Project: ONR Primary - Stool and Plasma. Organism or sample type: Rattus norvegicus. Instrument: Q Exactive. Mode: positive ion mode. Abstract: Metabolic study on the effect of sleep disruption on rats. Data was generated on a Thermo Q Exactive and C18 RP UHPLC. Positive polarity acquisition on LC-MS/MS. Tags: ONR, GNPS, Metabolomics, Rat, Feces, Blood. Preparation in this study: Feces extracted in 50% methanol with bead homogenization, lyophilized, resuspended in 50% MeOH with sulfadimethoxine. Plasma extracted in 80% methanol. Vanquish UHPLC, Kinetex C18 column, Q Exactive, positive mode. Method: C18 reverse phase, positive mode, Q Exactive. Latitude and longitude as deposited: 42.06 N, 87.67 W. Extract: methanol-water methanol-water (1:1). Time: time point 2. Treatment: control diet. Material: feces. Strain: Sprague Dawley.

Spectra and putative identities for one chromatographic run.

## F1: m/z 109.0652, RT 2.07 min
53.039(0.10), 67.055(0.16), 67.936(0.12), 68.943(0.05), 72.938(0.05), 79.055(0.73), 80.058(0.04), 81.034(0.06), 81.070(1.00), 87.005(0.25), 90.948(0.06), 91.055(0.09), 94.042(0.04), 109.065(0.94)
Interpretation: Composition C7H9O+; not identified further.
Annotated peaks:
- m/z 109.065 C7H9O+ precursor
- m/z 91.055 C7H7+ (H2O lost)
- m/z 81.070 C6H9+ (CO lost)
- m/z 81.034 C5H5O+ (C2H4 lost)
- m/z 79.055 C6H7+ (CH2O lost)
- m/z 67.055 C5H7+ (C2H2O lost)
- m/z 53.039 C4H5+ (C3H4O lost)
Ranked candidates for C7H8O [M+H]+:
- Benzyl alcohol, OCc1ccccc1 (7%)
- 2-propenylfuran, CC=Cc1ccco1 (4%)
- something else (89%)

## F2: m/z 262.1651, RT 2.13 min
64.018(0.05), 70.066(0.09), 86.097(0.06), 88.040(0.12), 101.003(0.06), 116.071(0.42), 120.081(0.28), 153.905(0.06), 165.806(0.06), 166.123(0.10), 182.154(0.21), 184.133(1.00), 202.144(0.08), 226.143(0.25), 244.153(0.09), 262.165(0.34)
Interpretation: C12H24NO5+; most likely C12H23NO5 as [M+H]+. No structure assigned.
Annotated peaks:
- m/z 262.165 C12H24NO5+ precursor
- m/z 202.144 C10H20NO3+ (C2H4O2 lost)
- m/z 184.133 C10H18NO2+ (C2H6O3 lost)
- m/z 182.154 C11H20NO+ (CH4O4 lost)
- m/z 166.123 C10H16NO+ (C2H8O4 lost)
- m/z 120.081 C8H10N+ (C4H14O5 lost)
- m/z 116.071 C5H10NO2+ (C7H14O3 lost)
- m/z 88.040 C3H6NO2+ (C9H18O3 lost)
- m/z 86.097 C5H12N+ (C7H12O5 lost)
- m/z 70.066 C4H8N+ (C8H16O5 lost)
- m/z 64.018 C4H2N+ (C8H22O5 lost)

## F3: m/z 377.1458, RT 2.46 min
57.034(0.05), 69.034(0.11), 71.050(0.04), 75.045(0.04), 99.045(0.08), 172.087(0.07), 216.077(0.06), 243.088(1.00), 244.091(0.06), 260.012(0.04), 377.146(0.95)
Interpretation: C17H20N4O6, seen as [M+H]+. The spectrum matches Riboflavin, Cc1cc2nc3c(O)nc(=O)nc-3n(CC(O)C(O)C(O)CO)c2cc1C (MSI level 2).
Annotated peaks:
- m/z 377.146 C17H21N4O6+ precursor
- m/z 216.077 C11H10N3O2+ (C6H11NO4 lost)
- m/z 172.087 C10H10N3+
- m/z 99.045 C5H7O2+
- m/z 75.045 C3H7O2+
- m/z 71.050 C4H7O+
- m/z 69.034 C4H5O+
- m/z 57.034 C3H5O+

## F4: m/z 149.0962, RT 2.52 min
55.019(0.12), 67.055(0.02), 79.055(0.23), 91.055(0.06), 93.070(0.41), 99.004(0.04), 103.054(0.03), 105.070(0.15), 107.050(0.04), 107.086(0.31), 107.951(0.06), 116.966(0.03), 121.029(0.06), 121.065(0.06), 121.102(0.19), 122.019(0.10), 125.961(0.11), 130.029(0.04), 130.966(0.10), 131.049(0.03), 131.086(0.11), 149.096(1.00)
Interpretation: Composition C10H13O+; not identified further.
Annotated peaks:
- m/z 149.096 C10H13O+ precursor
- m/z 131.086 C10H11+ (H2O lost)
- m/z 121.102 C9H13+ (CO lost)
- m/z 121.065 C8H9O+ (C2H4 lost)
- m/z 107.086 C8H11+ (C2H2O lost)
- m/z 107.050 C7H7O+ (C3H6 lost)
- m/z 105.070 C8H9+ (C2H4O lost)
- m/z 103.054 C8H7+ (C2H6O lost)
- m/z 93.070 C7H9+ (C3H4O lost)
- m/z 91.055 C7H7+ (C3H6O lost)
- m/z 79.055 C6H7+ (C4H6O lost)
- m/z 67.055 C5H7+ (C5H6O lost)
- m/z 55.019 C3H3O+ (C7H10 lost)
Ranked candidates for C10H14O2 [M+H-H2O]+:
- 4-cyclohexa-1,5-dien-1-ylbutanoic acid, O=C(O)CCCC1=CCCC=C1 (4%)
- something else (96%)

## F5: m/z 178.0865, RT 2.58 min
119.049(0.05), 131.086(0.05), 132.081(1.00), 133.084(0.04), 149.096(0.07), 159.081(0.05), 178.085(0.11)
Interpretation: C10H12NO2+; most likely C10H11NO2 as [M+H]+. No structure assigned.
Annotated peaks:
- m/z 178.085 C10H12NO2+ precursor
- m/z 132.081 C9H10N+ (CH2O2 lost)
- m/z 119.049 C8H7O+ (C2H5NO lost)
Ranked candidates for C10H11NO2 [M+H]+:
- 1,2,3,4-Tetrahydroisoquinoline-3-carboxylic acid, O=C(O)C1Cc2ccccc2CN1 (11%)
- O=C(O)C1NCCc2ccccc21 (3%)
- something else (86%)

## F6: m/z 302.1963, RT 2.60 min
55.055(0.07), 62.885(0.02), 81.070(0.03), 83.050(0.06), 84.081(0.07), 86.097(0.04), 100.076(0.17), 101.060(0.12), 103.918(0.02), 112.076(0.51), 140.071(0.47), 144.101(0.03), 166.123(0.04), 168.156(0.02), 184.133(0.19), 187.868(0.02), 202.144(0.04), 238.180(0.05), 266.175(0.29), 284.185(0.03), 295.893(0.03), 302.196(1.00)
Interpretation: C15H28NO5+; most likely C15H27NO5 as [M+H]+. No structure assigned.
Annotated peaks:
- m/z 302.196 C15H28NO5+ precursor
- m/z 266.175 C15H24NO3+ (2 H2O lost)
- m/z 238.180 C14H24NO2+ (CH2O2 + H2O lost)
- m/z 202.144 C10H20NO3+ (C5H8O2 lost)
- m/z 184.133 C10H18NO2+ (C5H10O3 lost)
- m/z 166.123 C10H16NO+ (C5H12O4 lost)
- m/z 144.101 C7H14NO2+ (C8H14O3 lost)
- m/z 140.071 C7H10NO2+ (C8H18O3 lost)
- m/z 112.076 C6H10NO+ (C9H18O4 lost)
- m/z 101.060 C5H9O2+
- m/z 100.076 C5H10NO+
- m/z 86.097 C5H12N+
- m/z 84.081 C5H10N+
- m/z 83.050 C5H7O+
- m/z 81.070 C6H9+
- m/z 55.055 C4H7+

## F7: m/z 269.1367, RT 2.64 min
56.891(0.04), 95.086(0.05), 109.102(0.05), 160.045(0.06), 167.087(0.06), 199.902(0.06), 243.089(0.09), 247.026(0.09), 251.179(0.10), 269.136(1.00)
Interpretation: No annotation.

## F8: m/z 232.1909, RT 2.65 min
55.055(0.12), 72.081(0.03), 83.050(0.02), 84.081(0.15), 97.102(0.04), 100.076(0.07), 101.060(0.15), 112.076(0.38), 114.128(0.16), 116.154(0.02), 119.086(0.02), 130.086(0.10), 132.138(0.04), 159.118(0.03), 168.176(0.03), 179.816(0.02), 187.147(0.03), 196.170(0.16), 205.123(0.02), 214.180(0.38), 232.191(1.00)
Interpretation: C12H26NO3+; most likely C12H25NO3 as [M+H]+. No structure assigned.
Annotated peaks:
- m/z 232.191 C12H26NO3+ precursor
- m/z 214.180 C12H24NO2+ (H2O lost)
- m/z 196.170 C12H22NO+ (2 H2O lost)
- m/z 132.138 C7H18NO+ (C5H8O2 lost)
- m/z 130.086 C6H12NO2+ (C6H14O lost)
- m/z 119.086 C9H11+ (C3H15NO3 lost)
- m/z 114.128 C7H16N+ (C5H10O3 lost)
- m/z 112.076 C6H10NO+ (C6H16O2 lost)
- m/z 101.060 C5H9O2+ (C7H17NO lost)
- m/z 100.076 C5H10NO+ (C7H16O2 lost)
- m/z 97.102 C7H13+ (C5H13NO3 lost)
- m/z 84.081 C5H10N+ (C7H16O3 lost)
- m/z 83.050 C5H7O+ (C7H19NO2 lost)
- m/z 72.081 C4H10N+ (C8H16O3 lost)
- m/z 55.055 C4H7+ (C8H19NO3 lost)

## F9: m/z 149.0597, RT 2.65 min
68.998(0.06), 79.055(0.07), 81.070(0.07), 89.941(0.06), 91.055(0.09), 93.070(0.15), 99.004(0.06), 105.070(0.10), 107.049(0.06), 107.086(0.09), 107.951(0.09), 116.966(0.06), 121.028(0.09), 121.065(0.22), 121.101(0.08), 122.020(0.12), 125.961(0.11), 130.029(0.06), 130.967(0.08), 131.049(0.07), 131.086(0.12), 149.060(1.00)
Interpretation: Composition C9H9O2+; not identified further.
Annotated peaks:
- m/z 149.060 C9H9O2+ precursor
- m/z 131.049 C9H7O+ (H2O lost)
- m/z 121.065 C8H9O+ (CO lost)
- m/z 121.028 C7H5O2+ (C2H4 lost)
- m/z 107.049 C7H7O+ (C2H2O lost)
- m/z 105.070 C8H9+ (CO2 lost)
- m/z 93.070 C7H9+ (C2O2 lost)
- m/z 91.055 C7H7+ (C2H2O2 lost)
- m/z 79.055 C6H7+ (C3H2O2 lost)
- m/z 68.998 C3HO2+ (C6H8 lost)

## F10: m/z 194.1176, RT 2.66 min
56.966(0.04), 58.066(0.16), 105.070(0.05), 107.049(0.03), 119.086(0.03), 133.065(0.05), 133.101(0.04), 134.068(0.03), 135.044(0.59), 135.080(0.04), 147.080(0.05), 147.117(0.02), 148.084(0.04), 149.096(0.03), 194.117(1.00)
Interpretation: Composition C11H16NO2+; not identified further.
Annotated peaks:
- m/z 194.117 C11H16NO2+ precursor
- m/z 149.096 C10H13O+ (CH3NO lost)
- m/z 147.080 C10H11O+ (CH5NO lost)
- m/z 135.080 C9H11O+ (C2H5NO lost)
- m/z 135.044 C8H7O2+ (C3H9N lost)
- m/z 133.101 C10H13+ (CH3NO2 lost)
- m/z 133.065 C9H9O+ (C2H7NO lost)
- m/z 119.086 C9H11+ (C2H5NO2 lost)
- m/z 107.049 C7H7O+ (C4H9NO lost)
- m/z 105.070 C8H9+ (C3H7NO2 lost)

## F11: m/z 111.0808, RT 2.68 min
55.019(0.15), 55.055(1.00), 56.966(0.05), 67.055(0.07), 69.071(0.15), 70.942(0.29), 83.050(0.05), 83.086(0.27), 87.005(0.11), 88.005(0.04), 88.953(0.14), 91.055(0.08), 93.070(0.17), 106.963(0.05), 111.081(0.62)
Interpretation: Composition C7H11O+; not identified further.
Annotated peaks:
- m/z 111.081 C7H11O+ precursor
- m/z 93.070 C7H9+ (H2O lost)
- m/z 83.086 C6H11+ (CO lost)
- m/z 83.050 C5H7O+ (C2H4 lost)
- m/z 69.071 C5H9+ (C2H2O lost)
- m/z 67.055 C5H7+ (C2H4O lost)
- m/z 55.055 C4H7+ (C3H4O lost)
- m/z 55.019 C3H3O+ (C4H8 lost)

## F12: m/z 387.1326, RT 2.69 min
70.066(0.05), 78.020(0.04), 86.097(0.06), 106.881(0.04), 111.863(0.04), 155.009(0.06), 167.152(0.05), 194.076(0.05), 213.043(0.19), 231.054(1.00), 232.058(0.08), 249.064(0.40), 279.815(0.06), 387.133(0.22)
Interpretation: No confident match or formula.

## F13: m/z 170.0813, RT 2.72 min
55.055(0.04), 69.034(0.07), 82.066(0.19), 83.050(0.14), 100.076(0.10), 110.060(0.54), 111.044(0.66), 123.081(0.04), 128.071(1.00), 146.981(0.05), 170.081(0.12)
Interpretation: Composition C8H12NO3+; not identified further.
Annotated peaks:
- m/z 170.081 C8H12NO3+ precursor
- m/z 128.071 C6H10NO2+ (C2H2O lost)
- m/z 111.044 C6H7O2+ (C2H5NO lost)
- m/z 110.060 C6H8NO+ (C2H4O2 lost)
- m/z 100.076 C5H10NO+ (C3H2O2 lost)
- m/z 83.050 C5H7O+ (C3H5NO2 lost)
- m/z 82.066 C5H8N+ (C3H4O3 lost)
- m/z 69.034 C4H5O+ (C4H7NO2 lost)
- m/z 55.055 C4H7+ (C4H5NO3 lost)

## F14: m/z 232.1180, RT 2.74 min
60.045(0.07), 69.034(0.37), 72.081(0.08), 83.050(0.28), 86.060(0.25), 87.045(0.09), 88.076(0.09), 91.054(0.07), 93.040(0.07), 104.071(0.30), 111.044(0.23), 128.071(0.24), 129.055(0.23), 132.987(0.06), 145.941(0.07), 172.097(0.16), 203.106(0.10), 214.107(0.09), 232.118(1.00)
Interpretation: Composition C10H18NO5+; not identified further.
Annotated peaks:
- m/z 232.118 C10H18NO5+ precursor
- m/z 214.107 C10H16NO4+ (H2O lost)
- m/z 172.097 C8H14NO3+ (C2H4O2 lost)
- m/z 129.055 C6H9O3+ (C4H9NO2 lost)
- m/z 128.071 C6H10NO2+ (C4H8O3 lost)
- m/z 111.044 C6H7O2+ (C4H11NO3 lost)
- m/z 104.071 C4H10NO2+ (C6H8O3 lost)
- m/z 91.054 C7H7+ (C3H11NO5 lost)
- m/z 88.076 C4H10NO+ (C6H8O4 lost)
- m/z 87.045 C4H7O2+ (C6H11NO3 lost)
- m/z 86.060 C4H8NO+ (C6H10O4 lost)
- m/z 83.050 C5H7O+ (C5H11NO4 lost)
- m/z 72.081 C4H10N+ (C6H8O5 lost)
- m/z 69.034 C4H5O+ (C6H13NO4 lost)
- m/z 60.045 C2H6NO+ (C8H12O4 lost)

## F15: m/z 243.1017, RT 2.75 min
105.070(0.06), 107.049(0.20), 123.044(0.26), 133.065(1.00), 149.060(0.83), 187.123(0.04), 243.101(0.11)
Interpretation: Tentative: Equol (C15H14O3, [M+H]+), c1cc(C2COc3cc(O)ccc3C2)ccc1O, or a close isomer.
Annotated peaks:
- m/z 243.101 C15H15O3+ precursor
- m/z 149.060 C9H9O2+ (C6H6O lost)
- m/z 133.065 C9H9O+ (C6H6O2 lost)
- m/z 123.044 C7H7O2+ (C8H8O lost)
- m/z 107.049 C7H7O+ (C8H8O2 lost)
- m/z 105.070 C8H9+ (C7H6O3 lost)

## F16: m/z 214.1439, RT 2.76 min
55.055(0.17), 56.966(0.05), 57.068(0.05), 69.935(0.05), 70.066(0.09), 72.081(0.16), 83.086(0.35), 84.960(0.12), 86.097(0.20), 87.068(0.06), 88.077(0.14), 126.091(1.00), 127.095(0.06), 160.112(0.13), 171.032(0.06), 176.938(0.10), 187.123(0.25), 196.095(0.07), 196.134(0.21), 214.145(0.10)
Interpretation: Composition C11H20NO3+; not identified further.
Annotated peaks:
- m/z 214.145 C11H20NO3+ precursor
- m/z 196.134 C11H18NO2+ (H2O lost)
- m/z 160.112 C11H14N+ (3 H2O lost)
- m/z 126.091 C7H12NO+ (C4H8O2 lost)
- m/z 88.077 C4H10NO+ (C7H10O2 lost)
- m/z 86.097 C5H12N+ (C6H8O3 lost)
- m/z 83.086 C6H11+ (C5H9NO3 lost)
- m/z 72.081 C4H10N+ (C7H10O3 lost)
- m/z 70.066 C4H8N+ (C7H12O3 lost)
- m/z 55.055 C4H7+ (C7H13NO3 lost)

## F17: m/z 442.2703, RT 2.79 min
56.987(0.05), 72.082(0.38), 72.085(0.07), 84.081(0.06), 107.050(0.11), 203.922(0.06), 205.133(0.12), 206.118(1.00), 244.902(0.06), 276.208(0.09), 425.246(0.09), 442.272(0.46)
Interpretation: C25H36N3O4+; most likely C25H35N3O4 as [M+H]+. No structure assigned.
Annotated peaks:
- m/z 442.272 C25H36N3O4+ precursor
- m/z 276.208 C16H26N3O+ (C9H10O3 lost)
- m/z 206.118 C12H16NO2+
- m/z 205.133 C12H17N2O+
- m/z 107.050 C7H7O+
- m/z 84.081 C5H10N+
- m/z 72.082 C4H10N+
Ranked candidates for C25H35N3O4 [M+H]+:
- NCCCCN(CCCNC(=O)CCc1ccc(O)cc1)C(=O)CCc1ccc(O)cc1 (in silico) (17%)
- O=C(CCc1ccc(O)cc1)NCCCCNCCCNC(=O)CCc1ccc(O)cc1 (in silico) (3%)
- something else (80%)

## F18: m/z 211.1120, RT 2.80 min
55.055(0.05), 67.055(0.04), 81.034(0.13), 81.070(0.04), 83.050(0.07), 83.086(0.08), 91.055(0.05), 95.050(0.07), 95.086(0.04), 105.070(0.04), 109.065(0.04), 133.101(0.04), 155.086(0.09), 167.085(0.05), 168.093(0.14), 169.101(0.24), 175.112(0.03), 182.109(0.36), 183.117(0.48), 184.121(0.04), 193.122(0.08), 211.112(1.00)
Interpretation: Composition C15H15O+; not identified further.
Annotated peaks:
- m/z 211.112 C15H15O+ precursor
- m/z 183.117 C14H15+ (CO lost)
- m/z 182.109 C14H14+•
- m/z 169.101 C13H13+ (C2H2O lost)
- m/z 168.093 C13H12+•
- m/z 167.085 C13H11+ (C2H4O lost)
- m/z 155.086 C12H11+ (C3H4O lost)
- m/z 109.065 C7H9O+ (C8H6 lost)
- m/z 105.070 C8H9+ (C7H6O lost)
- m/z 95.086 C7H11+ (C8H4O lost)
- m/z 95.050 C6H7O+ (C9H8 lost)
- m/z 91.055 C7H7+ (C8H8O lost)
- m/z 83.050 C5H7O+ (C10H8 lost)
- m/z 81.070 C6H9+ (C9H6O lost)
- m/z 81.034 C5H5O+ (C10H10 lost)
- m/z 67.055 C5H7+ (C10H8O lost)
- m/z 55.055 C4H7+ (C11H8O lost)

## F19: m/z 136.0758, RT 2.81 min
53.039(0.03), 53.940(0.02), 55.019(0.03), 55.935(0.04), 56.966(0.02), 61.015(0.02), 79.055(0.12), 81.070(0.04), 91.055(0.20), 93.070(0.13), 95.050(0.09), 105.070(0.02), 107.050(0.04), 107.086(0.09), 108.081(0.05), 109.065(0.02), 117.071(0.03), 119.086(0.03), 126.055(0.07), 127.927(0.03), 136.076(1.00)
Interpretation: Composition C8H10NO+; not identified further.
Annotated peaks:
- m/z 136.076 C8H10NO+ precursor
- m/z 109.065 C7H9O+ (HCN lost)
- m/z 108.081 C7H10N+ (CO lost)
- m/z 107.050 C7H7O+ (CH3N lost)
- m/z 95.050 C6H7O+ (C2H3N lost)
- m/z 93.070 C7H9+ (HNCO lost)
- m/z 91.055 C7H7+ (CH3NO lost)
- m/z 81.070 C6H9+ (C2HNO lost)
- m/z 79.055 C6H7+ (C2H3NO lost)
- m/z 55.019 C3H3O+ (C5H7N lost)
- m/z 53.039 C4H5+ (C4H5NO lost)

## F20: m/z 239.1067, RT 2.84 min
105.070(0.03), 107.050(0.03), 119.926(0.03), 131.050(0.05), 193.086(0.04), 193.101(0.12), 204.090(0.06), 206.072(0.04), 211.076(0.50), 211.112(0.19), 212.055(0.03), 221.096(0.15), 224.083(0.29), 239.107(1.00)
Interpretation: Composition C16H15O2+; not identified further.
Annotated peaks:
- m/z 239.107 C16H15O2+ precursor
- m/z 224.083 C15H12O2+•
- m/z 221.096 C16H13O+ (H2O lost)
- m/z 211.112 C15H15O+ (CO lost)
- m/z 211.076 C14H11O2+ (C2H4 lost)
- m/z 193.101 C15H13+ (CH2O2 lost)
- m/z 131.050 C9H7O+ (C7H8O lost)
- m/z 107.050 C7H7O+ (C9H8O lost)
- m/z 105.070 C8H9+ (C8H6O2 lost)

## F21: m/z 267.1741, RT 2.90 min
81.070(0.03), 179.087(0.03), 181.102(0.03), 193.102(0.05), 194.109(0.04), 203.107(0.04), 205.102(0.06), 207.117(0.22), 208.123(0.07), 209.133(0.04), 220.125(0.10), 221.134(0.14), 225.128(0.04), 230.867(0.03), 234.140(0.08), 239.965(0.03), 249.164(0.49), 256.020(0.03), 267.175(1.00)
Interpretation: Composition C19H23O+; not identified further.
Annotated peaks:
- m/z 267.175 C19H23O+ precursor
- m/z 249.164 C19H21+ (H2O lost)
- m/z 225.128 C16H17O+ (C3H6 lost)
- m/z 221.134 C17H17+ (C2H6O lost)
- m/z 220.125 C17H16+•
- m/z 209.133 C16H17+ (C3H6O lost)
- m/z 207.117 C16H15+ (C3H8O lost)
- m/z 205.102 C16H13+ (C3H10O lost)
- m/z 193.102 C15H13+ (C4H10O lost)
- m/z 181.102 C14H13+ (C5H10O lost)
- m/z 179.087 C14H11+ (C5H12O lost)
- m/z 81.070 C6H9+ (C13H14O lost)

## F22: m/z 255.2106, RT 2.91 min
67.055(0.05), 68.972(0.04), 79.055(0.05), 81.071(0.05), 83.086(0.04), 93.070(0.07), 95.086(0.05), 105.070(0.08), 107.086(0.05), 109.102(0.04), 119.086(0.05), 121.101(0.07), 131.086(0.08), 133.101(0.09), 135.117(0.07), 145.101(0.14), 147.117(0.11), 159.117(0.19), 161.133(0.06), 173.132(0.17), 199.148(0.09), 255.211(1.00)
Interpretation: Composition C19H27+; not identified further.
Annotated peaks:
- m/z 255.211 C19H27+ precursor
- m/z 199.148 C15H19+ (C4H8 lost)
- m/z 173.132 C13H17+ (C6H10 lost)
- m/z 161.133 C12H17+ (C7H10 lost)
- m/z 159.117 C12H15+ (C7H12 lost)
- m/z 147.117 C11H15+ (C8H12 lost)
- m/z 145.101 C11H13+ (C8H14 lost)
- m/z 135.117 C10H15+ (C9H12 lost)
- m/z 133.101 C10H13+ (C9H14 lost)
- m/z 131.086 C10H11+ (C9H16 lost)
- m/z 121.101 C9H13+ (C10H14 lost)
- m/z 119.086 C9H11+ (C10H16 lost)
- m/z 109.102 C8H13+ (C11H14 lost)
- m/z 107.086 C8H11+ (C11H16 lost)
- m/z 105.070 C8H9+ (C11H18 lost)
- m/z 95.086 C7H11+ (C12H16 lost)
- m/z 93.070 C7H9+ (C12H18 lost)
- m/z 83.086 C6H11+ (C13H16 lost)
- m/z 81.071 C6H9+ (C13H18 lost)
- m/z 79.055 C6H7+ (C13H20 lost)
- m/z 67.055 C5H7+ (C14H20 lost)

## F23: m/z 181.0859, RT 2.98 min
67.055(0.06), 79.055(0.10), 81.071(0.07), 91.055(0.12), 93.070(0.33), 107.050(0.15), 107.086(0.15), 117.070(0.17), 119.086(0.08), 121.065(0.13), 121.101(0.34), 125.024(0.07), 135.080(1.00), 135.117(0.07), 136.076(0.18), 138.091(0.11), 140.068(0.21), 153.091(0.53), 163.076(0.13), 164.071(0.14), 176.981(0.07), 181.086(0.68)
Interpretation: Composition C10H13O3+; not identified further.
Annotated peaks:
- m/z 181.086 C10H13O3+ precursor
- m/z 163.076 C10H11O2+ (H2O lost)
- m/z 153.091 C9H13O2+ (CO lost)
- m/z 135.080 C9H11O+ (CH2O2 lost)
- m/z 125.024 C6H5O3+ (C4H8 lost)
- m/z 121.065 C8H9O+ (C2H4O2 lost)
- m/z 119.086 C9H11+ (CH2O3 lost)
- m/z 117.070 C9H9+ (CH2O2 + H2O lost)
- m/z 107.086 C8H11+ (C2H2O3 lost)
- m/z 107.050 C7H7O+ (C3H6O2 lost)
- m/z 93.070 C7H9+ (C3H4O3 lost)
- m/z 91.055 C7H7+ (C3H6O3 lost)
- m/z 81.071 C6H9+ (C4H4O3 lost)
- m/z 79.055 C6H7+ (C4H6O3 lost)
- m/z 67.055 C5H7+ (C5H6O3 lost)

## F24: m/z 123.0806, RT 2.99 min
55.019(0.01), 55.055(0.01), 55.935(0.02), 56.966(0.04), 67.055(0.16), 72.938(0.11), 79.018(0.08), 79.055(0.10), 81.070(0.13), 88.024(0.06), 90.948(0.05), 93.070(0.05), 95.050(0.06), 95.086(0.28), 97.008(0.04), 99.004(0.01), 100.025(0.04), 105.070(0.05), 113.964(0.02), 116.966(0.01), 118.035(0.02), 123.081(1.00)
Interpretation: Composition C8H11O+; not identified further.
Annotated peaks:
- m/z 123.081 C8H11O+ precursor
- m/z 105.070 C8H9+ (H2O lost)
- m/z 95.086 C7H11+ (CO lost)
- m/z 95.050 C6H7O+ (C2H4 lost)
- m/z 93.070 C7H9+ (CH2O lost)
- m/z 81.070 C6H9+ (C2H2O lost)
- m/z 79.055 C6H7+ (C2H4O lost)
- m/z 79.018 C5H3O+ (C3H8 lost)
- m/z 67.055 C5H7+ (C3H4O lost)
- m/z 55.055 C4H7+ (C4H4O lost)
- m/z 55.019 C3H3O+ (C5H8 lost)

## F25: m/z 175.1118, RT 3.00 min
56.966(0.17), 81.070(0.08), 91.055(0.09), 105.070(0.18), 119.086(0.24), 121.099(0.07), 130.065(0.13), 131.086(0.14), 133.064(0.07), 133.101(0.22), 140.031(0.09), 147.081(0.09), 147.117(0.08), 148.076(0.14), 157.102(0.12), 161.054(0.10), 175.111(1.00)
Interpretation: Composition C12H15O+; not identified further.
Annotated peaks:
- m/z 175.111 C12H15O+ precursor
- m/z 157.102 C12H13+ (H2O lost)
- m/z 147.117 C11H15+ (CO lost)
- m/z 147.081 C10H11O+ (C2H4 lost)
- m/z 133.101 C10H13+ (C2H2O lost)
- m/z 133.064 C9H9O+ (C3H6 lost)
- m/z 131.086 C10H11+ (C2H4O lost)
- m/z 119.086 C9H11+ (C3H4O lost)
- m/z 105.070 C8H9+ (C4H6O lost)
- m/z 91.055 C7H7+ (C5H8O lost)
- m/z 81.070 C6H9+ (C6H6O lost)
